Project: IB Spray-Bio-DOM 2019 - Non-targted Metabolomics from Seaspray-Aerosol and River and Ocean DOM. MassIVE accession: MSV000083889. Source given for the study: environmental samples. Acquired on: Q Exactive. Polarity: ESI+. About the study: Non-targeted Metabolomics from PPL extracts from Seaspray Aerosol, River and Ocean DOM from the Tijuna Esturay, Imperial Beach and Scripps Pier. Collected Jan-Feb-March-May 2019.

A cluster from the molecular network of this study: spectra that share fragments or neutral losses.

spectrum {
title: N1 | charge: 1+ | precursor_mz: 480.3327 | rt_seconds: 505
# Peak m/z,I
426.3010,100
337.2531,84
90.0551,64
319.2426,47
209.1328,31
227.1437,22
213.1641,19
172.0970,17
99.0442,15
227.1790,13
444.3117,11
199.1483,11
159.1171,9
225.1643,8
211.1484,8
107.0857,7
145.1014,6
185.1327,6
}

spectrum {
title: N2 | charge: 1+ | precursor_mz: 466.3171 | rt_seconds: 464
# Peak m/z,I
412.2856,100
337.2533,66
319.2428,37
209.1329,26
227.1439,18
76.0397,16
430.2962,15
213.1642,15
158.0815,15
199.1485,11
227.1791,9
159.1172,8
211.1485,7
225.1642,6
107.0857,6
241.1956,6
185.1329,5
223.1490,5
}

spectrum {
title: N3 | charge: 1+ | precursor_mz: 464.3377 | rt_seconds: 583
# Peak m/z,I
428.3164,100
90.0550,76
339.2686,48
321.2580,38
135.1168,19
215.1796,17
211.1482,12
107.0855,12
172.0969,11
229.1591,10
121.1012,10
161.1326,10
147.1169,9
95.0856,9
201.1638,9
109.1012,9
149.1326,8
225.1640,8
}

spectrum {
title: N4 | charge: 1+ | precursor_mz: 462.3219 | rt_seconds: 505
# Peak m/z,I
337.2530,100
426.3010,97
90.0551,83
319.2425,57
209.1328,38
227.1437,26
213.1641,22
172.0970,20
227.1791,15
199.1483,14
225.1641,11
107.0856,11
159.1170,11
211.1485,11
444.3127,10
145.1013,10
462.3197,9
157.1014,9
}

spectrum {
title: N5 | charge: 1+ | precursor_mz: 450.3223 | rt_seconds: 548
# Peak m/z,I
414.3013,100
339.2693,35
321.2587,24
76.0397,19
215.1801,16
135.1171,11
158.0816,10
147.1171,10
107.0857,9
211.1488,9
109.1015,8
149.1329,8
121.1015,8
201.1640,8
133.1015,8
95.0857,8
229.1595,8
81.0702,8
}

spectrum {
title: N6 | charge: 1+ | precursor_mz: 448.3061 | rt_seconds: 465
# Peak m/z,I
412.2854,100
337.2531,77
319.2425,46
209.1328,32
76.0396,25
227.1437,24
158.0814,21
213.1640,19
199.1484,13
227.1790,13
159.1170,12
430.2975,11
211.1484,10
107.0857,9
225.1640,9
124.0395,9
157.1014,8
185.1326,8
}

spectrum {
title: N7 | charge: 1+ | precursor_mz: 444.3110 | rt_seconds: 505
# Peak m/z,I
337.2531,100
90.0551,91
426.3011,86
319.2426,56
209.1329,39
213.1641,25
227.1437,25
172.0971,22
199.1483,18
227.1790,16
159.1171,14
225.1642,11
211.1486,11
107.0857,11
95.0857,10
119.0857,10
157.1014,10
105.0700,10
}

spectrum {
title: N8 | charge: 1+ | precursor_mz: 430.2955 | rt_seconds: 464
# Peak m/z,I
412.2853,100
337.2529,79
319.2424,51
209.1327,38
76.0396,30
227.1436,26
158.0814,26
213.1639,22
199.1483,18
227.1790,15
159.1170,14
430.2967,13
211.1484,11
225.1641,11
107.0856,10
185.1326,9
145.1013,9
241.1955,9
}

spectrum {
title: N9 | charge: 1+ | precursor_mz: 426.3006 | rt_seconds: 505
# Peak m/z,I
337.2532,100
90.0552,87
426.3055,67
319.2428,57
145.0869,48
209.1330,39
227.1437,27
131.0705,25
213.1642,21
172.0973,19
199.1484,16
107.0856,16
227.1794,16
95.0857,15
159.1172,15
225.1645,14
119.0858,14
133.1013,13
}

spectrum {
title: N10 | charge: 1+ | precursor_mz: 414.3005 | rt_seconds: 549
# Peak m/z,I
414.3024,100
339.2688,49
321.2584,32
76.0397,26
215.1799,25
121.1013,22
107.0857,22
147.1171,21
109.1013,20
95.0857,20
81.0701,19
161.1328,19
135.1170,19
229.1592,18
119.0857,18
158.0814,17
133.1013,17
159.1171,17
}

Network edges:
N5 to N3: +14.0154, +CH2
N4 to N3: +2.0158, +H2
N6 to N5: +2.0162, +H2
N10 to N5: +36.0218, +H4O2
N7 to N4: +18.0109, +H2O
N4 to N1: +18.0109, +H2O
N9 to N4: +36.0213, +H4O2
N6 to N2: +18.0110, +H2O
N8 to N6: +18.0107, +H2O

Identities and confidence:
N3: Neutral formula C27H45NO5 ([M+H]+); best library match Ala-DCA, SMILES CC(NC(=O)CCC(C)C1CCC2C3CCC4CC(O)CCC4(C)C3CC(O)C12C)C(=O)O. The spectrum does not separate it from Alanine conjugated chenodeoxycholic acid (CC(NC(=O)CCC(C)C1CCC2C3C(O)CC4CC(O)CCC4(C)C3CCC12C)C(=O)O).
N5: Assigned ions: 414.3013 C26H40NO3+, 339.2693 C24H35O+, 321.2587 C24H33+, 76.0397 C2H6NO2+. [M+H]+ of C26H43NO5: Glycoursodeoxycholic acid, CC(CCC(=O)NCC(=O)O)C1CCC2C3C(O)CC4CC(O)CCC4(C)C3CCC12C, or an isomer much like it. Likely class: Steroids and steroid derivatives. (p = 0.97)
N4: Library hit: Ala-CA; C27H45NO6; [M+H-H2O]+; CC(NC(=O)CCC(C)C1CCC2C3C(O)CC4CC(O)CCC4(C)C3CC(O)C12C)C(=O)O.
N6: The ion is C26H42NO5+. Likely class: Steroids and steroid derivatives.
N10: The ion is C26H40NO3+. Likely class: Steroids and steroid derivatives.
N7: Level 2: Ala-CA | C27H45NO6 | [M+H-2H2O]+ | C1C(O)C2C(CC(O)C3(C)C(C(C)CCC(=O)NC(C)C(=O)O)CCC23)C2(C)CCC(O)CC12 The isomer Ala-aMCA (CC(NC(=O)CCC(C)C1CCC2C3C(O)C(O)C4CC(O)CCC4(C)C3CCC12C)C(=O)O) fits about as well.
N1: Neutral formula C27H45NO6 ([M+H]+); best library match Ala-CA, SMILES CC(NC(=O)CCC(C)C1CCC2C3C(O)CC4CC(O)CCC4(C)C3CC(O)C12C)C(=O)O.
N9: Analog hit: Ala-DCA | CC(NC(=O)CCC(C)C1CCC2C3CCC4CC(O)CCC4(C)C3CC(O)C12C)C(=O)O | [M+H-2H2O]+ | delta -2.0157 | -H2. 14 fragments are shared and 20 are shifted. Ion formula C27H40NO3+. The link is tentative. Possibly an in-source product of N1.
N2: glycocholic acid, C26H43NO6, [M+H]+, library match (level 2). SMILES CC(CCC(=O)NCC(=O)O)C1CCC2C3C(O)CC4CC(O)CCC4(C)C3CC(O)C12C
N8: The ion is C26H40NO4+. Likely class: Steroids and steroid derivatives.
